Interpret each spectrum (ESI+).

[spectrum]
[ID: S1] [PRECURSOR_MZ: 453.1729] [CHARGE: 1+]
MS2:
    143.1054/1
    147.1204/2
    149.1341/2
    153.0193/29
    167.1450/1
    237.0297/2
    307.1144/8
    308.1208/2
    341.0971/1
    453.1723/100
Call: Ion C20H30NaO10+, likely [M+Na]+ of C20H30O10; structure open. Another ion of the same compound would help confirm this. tR 2.9 min.

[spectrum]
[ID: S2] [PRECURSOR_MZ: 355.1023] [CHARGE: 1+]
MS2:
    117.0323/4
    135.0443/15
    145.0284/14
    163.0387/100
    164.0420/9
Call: [M+H]+ of Chlorogenic Acid (C16H18O9); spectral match. O=C(C=Cc1ccc(O)c(O)c1)OC1CC(O)(C(=O)O)CC(O)C1O The isomer Cryptochlorogenic acid (O=C(C=Cc1ccc(O)c(O)c1)OC1C(O)CC(O)(C(=O)O)CC1O) fits about as well. Class: Organic oxygen compounds > Organooxygen compounds. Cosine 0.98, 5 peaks. tR 2.0 min.

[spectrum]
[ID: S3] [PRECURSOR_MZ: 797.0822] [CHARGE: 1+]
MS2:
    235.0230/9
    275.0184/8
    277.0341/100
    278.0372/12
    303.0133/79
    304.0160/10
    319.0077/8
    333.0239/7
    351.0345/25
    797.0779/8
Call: Composition C35H25O22+; not identified further. tR 2.9 min.

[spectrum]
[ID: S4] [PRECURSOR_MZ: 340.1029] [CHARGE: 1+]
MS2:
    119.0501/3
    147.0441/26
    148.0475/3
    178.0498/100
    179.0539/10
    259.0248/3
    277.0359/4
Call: Ion C15H18NO8+, likely [M+H]+ of C15H17NO8; structure open. tR 2.6 min.
Candidates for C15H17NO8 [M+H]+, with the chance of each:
  O=c1[nH]c2ccccc2c(O)c1OC1OC(CO)C(O)C(O)C1O (in silico) 0.06
  O=c1[nH]c2ccccc2c(OC2OC(CO)C(O)C(O)C2O)c1O 0.05
  not listed 0.89

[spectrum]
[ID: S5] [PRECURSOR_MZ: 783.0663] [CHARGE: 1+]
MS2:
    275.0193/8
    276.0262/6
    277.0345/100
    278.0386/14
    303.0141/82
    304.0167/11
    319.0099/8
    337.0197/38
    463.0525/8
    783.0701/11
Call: Ion C34H23O22+, likely [M+H]+ of C34H22O22; structure open. Likely class: Tannins. tR 2.6 min.

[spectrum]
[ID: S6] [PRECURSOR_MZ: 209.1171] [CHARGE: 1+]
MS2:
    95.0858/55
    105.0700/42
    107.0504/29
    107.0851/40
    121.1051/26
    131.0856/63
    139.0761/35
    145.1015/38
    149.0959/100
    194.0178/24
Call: Composition C12H17O3+; not identified further. tR 2.6 min.

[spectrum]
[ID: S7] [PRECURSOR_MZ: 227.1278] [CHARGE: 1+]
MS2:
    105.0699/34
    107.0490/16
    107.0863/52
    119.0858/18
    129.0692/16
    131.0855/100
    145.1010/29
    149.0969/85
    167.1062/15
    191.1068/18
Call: [M+H]+ of C12H18O4. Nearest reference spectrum 12-hydroxyjasmonic acid, C(=CCCO)CC1C(=O)CCC1CC(=O)O; the fit is partial, so an isomer is as likely. Belongs to Lipids and lipid-like molecules / Fatty Acyls. tR 2.5 min.

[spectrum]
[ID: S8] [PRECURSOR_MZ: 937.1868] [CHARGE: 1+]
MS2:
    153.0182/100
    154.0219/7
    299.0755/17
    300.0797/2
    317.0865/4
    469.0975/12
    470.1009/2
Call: Composition C40H41O26+; not identified further. Likely class: Benzene and substituted derivatives. tR 2.7 min.

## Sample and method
Organism or sample type: Acer (maple)
Instrument: maXis
Method: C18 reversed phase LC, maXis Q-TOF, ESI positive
Extract: dichloromethane-methanol (2:1)
Material: maple leaves
Dataset: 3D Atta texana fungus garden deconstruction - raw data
Tags: Atta texana, Fungus-growing Atta texana
